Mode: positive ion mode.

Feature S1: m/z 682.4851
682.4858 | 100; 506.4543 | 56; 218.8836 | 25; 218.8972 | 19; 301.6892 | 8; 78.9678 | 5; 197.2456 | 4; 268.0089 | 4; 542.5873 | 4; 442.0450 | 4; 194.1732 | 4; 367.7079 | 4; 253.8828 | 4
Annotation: Ion C36H69NNaO9+, likely [M+Na]+ of C36H69NO9; structure open. Class: Sphingolipids. This ion alone may not settle the call. Eluted at 813 s.
Peak assignments: 682.4858: C36H69NNaO9+ precursor; 506.4543: C30H61NNaO3+

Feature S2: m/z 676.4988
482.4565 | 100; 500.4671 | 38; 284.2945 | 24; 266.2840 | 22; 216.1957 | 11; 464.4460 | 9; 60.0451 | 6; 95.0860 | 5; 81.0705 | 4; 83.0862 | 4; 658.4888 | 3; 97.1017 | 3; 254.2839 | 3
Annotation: Ion C36H70NO10+, likely [M+H]+ of C36H69NO10; structure open. Eluted at 814 s.
Candidates for C36H69NO10 [M+H]+, with the chance of each: CCCCCCCCCCCCCCCC(O)C(COC1OC(C(=O)O)C(O)C(O)C1O)NC(=O)C(O)CCCCCCCCCC (in silico), p=0.19; something else, p=0.81
Peak assignments: 500.4671: C30H62NO4+; 482.4565: C30H60NO3+; 464.4460: C30H58NO2+; 284.2945: C18H38NO+; 266.2840: C18H36N+; 216.1957: C12H26NO2+; 95.0860: C7H11+; 60.0451: C2H6NO+

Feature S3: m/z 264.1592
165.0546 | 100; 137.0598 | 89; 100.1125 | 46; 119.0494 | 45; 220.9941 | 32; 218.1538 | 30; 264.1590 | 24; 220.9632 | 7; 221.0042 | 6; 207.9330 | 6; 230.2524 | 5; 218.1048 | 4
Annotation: Ion C15H22NO3+, likely [M+H]+ of C15H21NO3; structure open. Class: Carboxylic acids and derivatives. Eluted at 811 s.
Candidates for C15H21NO3 [M+H]+, with the chance of each: 2-(cyclohexylamino)-2-(4-hydroxyphenyl)propanoic acid, CC(NC1CCCCC1)(C(=O)O)c1ccc(O)cc1, p=0.21; something else, p=0.79
Peak assignments: 264.1590: C15H22NO3+ precursor; 218.1538: C14H20NO+ (CH2O2 lost); 165.0546: C9H9O3+ (C6H13N lost); 137.0598: C8H9O2+; 119.0494: C8H7O+; 100.1125: C6H14N+

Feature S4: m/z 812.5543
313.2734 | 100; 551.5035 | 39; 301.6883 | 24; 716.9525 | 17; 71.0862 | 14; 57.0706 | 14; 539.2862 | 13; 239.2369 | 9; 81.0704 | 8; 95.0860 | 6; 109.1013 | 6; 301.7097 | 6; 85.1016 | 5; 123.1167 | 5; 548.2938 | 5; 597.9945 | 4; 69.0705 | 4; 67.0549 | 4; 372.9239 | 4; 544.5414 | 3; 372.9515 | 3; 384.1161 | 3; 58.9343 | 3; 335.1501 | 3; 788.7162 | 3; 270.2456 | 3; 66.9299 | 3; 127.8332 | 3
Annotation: SQDG 16:0_16:0, C41H78O12S, [M+NH4]+; sulfoquinovosyldiacylglycerol by its class-specific fragments. Eluted at 797 s.
Peak assignments: 551.5035: C35H67O4+; 313.2734: C19H37O3+; 239.2369: C16H31O+; 123.1167: C9H15+; 109.1013: C8H13+; 95.0860: C7H11+; 85.1016: C6H13+; 81.0704: C6H9+; 71.0862: C5H11+; 57.0706: C4H9+

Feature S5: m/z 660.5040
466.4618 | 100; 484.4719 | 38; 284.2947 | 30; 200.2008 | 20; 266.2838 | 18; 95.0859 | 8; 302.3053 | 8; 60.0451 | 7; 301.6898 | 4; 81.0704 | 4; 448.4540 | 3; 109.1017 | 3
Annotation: Ion C36H70NO9+, likely [M+H]+ of C36H69NO9; structure open. Class: Sphingolipids. Eluted at 800 s.
Candidates for C36H69NO9 [M+H]+, with the chance of each: CCCCCCCCCCCCCCCC(O)C(COC1OC(C(=O)O)C(O)C(O)C1O)NC(=O)CCCCCCCCCCC (in silico), p=0.20; something else, p=0.80
Peak assignments: 484.4719: C30H62NO3+; 466.4618: C30H60NO2+; 302.3053: C18H40NO2+; 284.2947: C18H38NO+; 266.2838: C18H36N+; 200.2008: C12H26NO+; 95.0859: C7H11+; 60.0451: C2H6NO+

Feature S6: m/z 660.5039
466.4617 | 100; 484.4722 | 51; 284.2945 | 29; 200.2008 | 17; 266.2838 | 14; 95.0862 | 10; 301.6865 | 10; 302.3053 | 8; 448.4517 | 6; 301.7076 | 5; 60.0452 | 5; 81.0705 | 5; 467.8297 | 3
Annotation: Ion C36H70NO9+, likely [M+H]+ of C36H69NO9; structure open. Class: Sphingolipids. Eluted at 812 s.
Candidates for C36H69NO9 [M+H]+, with the chance of each: CCCCCCCCCCCCCCCC(O)C(COC1OC(C(=O)O)C(O)C(O)C1O)NC(=O)CCCCCCCCCCC (in silico), p=0.20; something else, p=0.80
Peak assignments: 484.4722: C30H62NO3+; 466.4617: C30H60NO2+; 448.4517: C30H58NO+; 302.3053: C18H40NO2+; 284.2945: C18H38NO+; 266.2838: C18H36N+; 200.2008: C12H26NO+; 95.0862: C7H11+; 81.0705: C6H9+; 60.0452: C2H6NO+

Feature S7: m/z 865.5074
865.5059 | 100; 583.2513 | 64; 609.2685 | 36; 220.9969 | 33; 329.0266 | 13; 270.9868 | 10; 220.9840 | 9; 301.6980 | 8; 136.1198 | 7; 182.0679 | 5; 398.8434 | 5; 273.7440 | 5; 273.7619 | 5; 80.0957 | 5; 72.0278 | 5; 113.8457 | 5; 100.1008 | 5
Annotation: Unknown. Eluted at 809 s.

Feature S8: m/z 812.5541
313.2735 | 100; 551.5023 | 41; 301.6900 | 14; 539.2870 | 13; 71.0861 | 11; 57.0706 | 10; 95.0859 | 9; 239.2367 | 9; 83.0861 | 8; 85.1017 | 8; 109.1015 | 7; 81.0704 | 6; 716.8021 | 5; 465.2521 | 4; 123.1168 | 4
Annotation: Fragments are those of a sulfoquinovosyldiacylglycerol. Mass fits SQDG 16:0_16:0, C41H78O12S, as [M+NH4]+. The spectrum gives chain length, not branching or attachment site. Eluted at 809 s.
Peak assignments: 465.2521: C22H41O8S+; 313.2735: C19H37O3+; 239.2367: C16H31O+; 123.1168: C9H15+; 109.1015: C8H13+; 95.0859: C7H11+; 85.1017: C6H13+; 83.0861: C6H11+; 81.0704: C6H9+; 71.0861: C5H11+; 57.0706: C4H9+

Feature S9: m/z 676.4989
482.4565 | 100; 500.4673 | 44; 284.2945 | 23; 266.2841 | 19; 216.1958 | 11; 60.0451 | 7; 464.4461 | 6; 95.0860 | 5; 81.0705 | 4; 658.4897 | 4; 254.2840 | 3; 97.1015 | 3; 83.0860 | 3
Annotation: Ion C36H70NO10+, likely [M+H]+ of C36H69NO10; structure open. Eluted at 802 s.
Candidates for C36H69NO10 [M+H]+, with the chance of each: CCCCCCCCCCCCCCCC(O)C(COC1OC(C(=O)O)C(O)C(O)C1O)NC(=O)C(O)CCCCCCCCCC (in silico), p=0.19; something else, p=0.81
Peak assignments: 500.4673: C30H62NO4+; 482.4565: C30H60NO3+; 464.4461: C30H58NO2+; 284.2945: C18H38NO+; 266.2841: C18H36N+; 216.1958: C12H26NO2+; 95.0860: C7H11+; 81.0705: C6H9+; 60.0451: C2H6NO+

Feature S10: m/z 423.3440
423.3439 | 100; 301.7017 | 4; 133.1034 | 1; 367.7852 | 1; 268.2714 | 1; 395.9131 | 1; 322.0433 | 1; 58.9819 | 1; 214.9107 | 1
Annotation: Unassigned. Eluted at 807 s.

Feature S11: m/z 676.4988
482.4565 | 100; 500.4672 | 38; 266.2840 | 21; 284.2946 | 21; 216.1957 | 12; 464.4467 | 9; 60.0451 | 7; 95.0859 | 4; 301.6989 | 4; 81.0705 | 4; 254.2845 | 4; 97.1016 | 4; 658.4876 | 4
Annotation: Ion C36H70NO10+, likely [M+H]+ of C36H69NO10; structure open. Eluted at 797 s.
Candidates for C36H69NO10 [M+H]+, with the chance of each: CCCCCCCCCCCCCCCC(O)C(COC1OC(C(=O)O)C(O)C(O)C1O)NC(=O)C(O)CCCCCCCCCC (in silico), p=0.19; something else, p=0.81
Peak assignments: 500.4672: C30H62NO4+; 482.4565: C30H60NO3+; 464.4467: C30H58NO2+; 284.2946: C18H38NO+; 266.2840: C18H36N+; 216.1957: C12H26NO2+; 95.0859: C7H11+; 81.0705: C6H9+; 60.0451: C2H6NO+

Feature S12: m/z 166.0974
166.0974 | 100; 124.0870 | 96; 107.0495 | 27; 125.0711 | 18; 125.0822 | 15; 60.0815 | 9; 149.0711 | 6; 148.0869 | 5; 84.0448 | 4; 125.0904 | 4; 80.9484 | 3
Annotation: Ion C8H12N3O+, likely [M+H]+ of C8H11N3O; structure open. Eluted at 798 s.
Candidates for C8H11N3O [M+H]+, with the chance of each: N-(2,5-dimethylpyrimidin-4-yl)acetamide, CC(=O)Nc1nc(C)ncc1C (in silico), p=0.09; CC(=O)Nc1cnc(C)nc1C (in silico), p=0.04; CC(=O)Nc1nc(C)cnc1C (in silico), p=0.04; something else, p=0.83
Peak assignments: 166.0974: C8H12N3O+ precursor; 149.0711: C8H9N2O+ (NH3 lost); 148.0869: C8H10N3+ (H2O lost); 125.0711: C6H9N2O+ (C2H3N lost); 124.0870: C6H10N3+ (C2H2O lost); 107.0495: C7H7O+ (CH5N3 lost); 84.0448: C4H6NO+ (C4H6N2 lost)

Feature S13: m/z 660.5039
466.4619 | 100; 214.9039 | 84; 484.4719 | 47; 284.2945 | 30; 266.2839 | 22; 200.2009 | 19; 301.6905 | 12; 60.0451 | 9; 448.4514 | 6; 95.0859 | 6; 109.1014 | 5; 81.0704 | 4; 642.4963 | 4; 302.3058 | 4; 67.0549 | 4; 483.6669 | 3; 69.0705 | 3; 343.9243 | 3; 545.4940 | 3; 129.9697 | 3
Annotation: Ion C36H70NO9+, likely [M+H]+ of C36H69NO9; structure open. Class: Sphingolipids. Eluted at 806 s.
Candidates for C36H69NO9 [M+H]+, with the chance of each: CCCCCCCCCCCCCCCC(O)C(COC1OC(C(=O)O)C(O)C(O)C1O)NC(=O)CCCCCCCCCCC (in silico), p=0.20; something else, p=0.80
Peak assignments: 484.4719: C30H62NO3+; 466.4619: C30H60NO2+; 448.4514: C30H58NO+; 284.2945: C18H38NO+; 266.2839: C18H36N+; 200.2009: C12H26NO+; 109.1014: C8H13+; 95.0859: C7H11+; 60.0451: C2H6NO+

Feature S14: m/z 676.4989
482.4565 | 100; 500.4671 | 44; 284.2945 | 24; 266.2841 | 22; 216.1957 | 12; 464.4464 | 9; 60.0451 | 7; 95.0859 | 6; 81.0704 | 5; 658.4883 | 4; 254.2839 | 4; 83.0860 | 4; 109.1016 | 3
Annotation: Ion C36H70NO10+, likely [M+H]+ of C36H69NO10; structure open. Eluted at 808 s.
Candidates for C36H69NO10 [M+H]+, with the chance of each: CCCCCCCCCCCCCCCC(O)C(COC1OC(C(=O)O)C(O)C(O)C1O)NC(=O)C(O)CCCCCCCCCC (in silico), p=0.19; something else, p=0.81
Peak assignments: 500.4671: C30H62NO4+; 482.4565: C30H60NO3+; 464.4464: C30H58NO2+; 284.2945: C18H38NO+; 266.2841: C18H36N+; 216.1957: C12H26NO2+; 95.0859: C7H11+; 81.0704: C6H9+; 60.0451: C2H6NO+

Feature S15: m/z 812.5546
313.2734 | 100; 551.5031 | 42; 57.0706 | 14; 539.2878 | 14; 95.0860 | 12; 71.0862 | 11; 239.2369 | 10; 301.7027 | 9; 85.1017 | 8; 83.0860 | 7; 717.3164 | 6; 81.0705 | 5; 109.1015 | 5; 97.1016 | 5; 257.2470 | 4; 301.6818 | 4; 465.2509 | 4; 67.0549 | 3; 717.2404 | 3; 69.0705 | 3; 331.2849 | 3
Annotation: Lipid: SQDG 16:0_16:0 (C41H78O12S, [M+NH4]+). Eluted at 815 s.
Peak assignments: 551.5031: C35H67O4+; 539.2878: C25H47O10S+; 313.2734: C19H37O3+; 239.2369: C16H31O+; 109.1015: C8H13+; 97.1016: C7H13+; 95.0860: C7H11+; 85.1017: C6H13+; 83.0860: C6H11+; 81.0705: C6H9+; 71.0862: C5H11+; 57.0706: C4H9+

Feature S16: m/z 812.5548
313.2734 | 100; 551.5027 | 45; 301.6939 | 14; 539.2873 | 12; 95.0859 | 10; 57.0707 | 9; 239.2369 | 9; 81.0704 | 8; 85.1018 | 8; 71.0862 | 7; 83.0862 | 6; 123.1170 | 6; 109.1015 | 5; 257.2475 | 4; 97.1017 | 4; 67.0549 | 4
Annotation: SQDG 16:0_16:0, C41H78O12S, [M+NH4]+; sulfoquinovosyldiacylglycerol by its class-specific fragments. Eluted at 803 s.
Peak assignments: 551.5027: C35H67O4+; 313.2734: C19H37O3+; 257.2475: C16H33O2+; 239.2369: C16H31O+; 123.1170: C9H15+; 109.1015: C8H13+; 95.0859: C7H11+; 85.1018: C6H13+; 83.0862: C6H11+; 81.0704: C6H9+; 71.0862: C5H11+; 57.0707: C4H9+

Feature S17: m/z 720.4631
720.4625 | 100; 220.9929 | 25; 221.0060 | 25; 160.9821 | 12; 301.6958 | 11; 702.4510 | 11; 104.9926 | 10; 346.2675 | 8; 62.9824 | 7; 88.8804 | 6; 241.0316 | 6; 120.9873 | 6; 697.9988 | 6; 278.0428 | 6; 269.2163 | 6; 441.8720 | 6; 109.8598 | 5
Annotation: Not annotated. Eluted at 812 s.

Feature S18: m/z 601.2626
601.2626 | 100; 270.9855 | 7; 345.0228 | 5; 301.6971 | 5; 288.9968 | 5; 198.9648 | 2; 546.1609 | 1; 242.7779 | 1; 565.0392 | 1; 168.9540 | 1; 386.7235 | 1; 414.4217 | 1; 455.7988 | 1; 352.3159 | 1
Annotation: Not annotated. Eluted at 803 s.

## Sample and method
Study organism: Synechococcus and Environmental
MS platform: Q-Exactive HF
Preparation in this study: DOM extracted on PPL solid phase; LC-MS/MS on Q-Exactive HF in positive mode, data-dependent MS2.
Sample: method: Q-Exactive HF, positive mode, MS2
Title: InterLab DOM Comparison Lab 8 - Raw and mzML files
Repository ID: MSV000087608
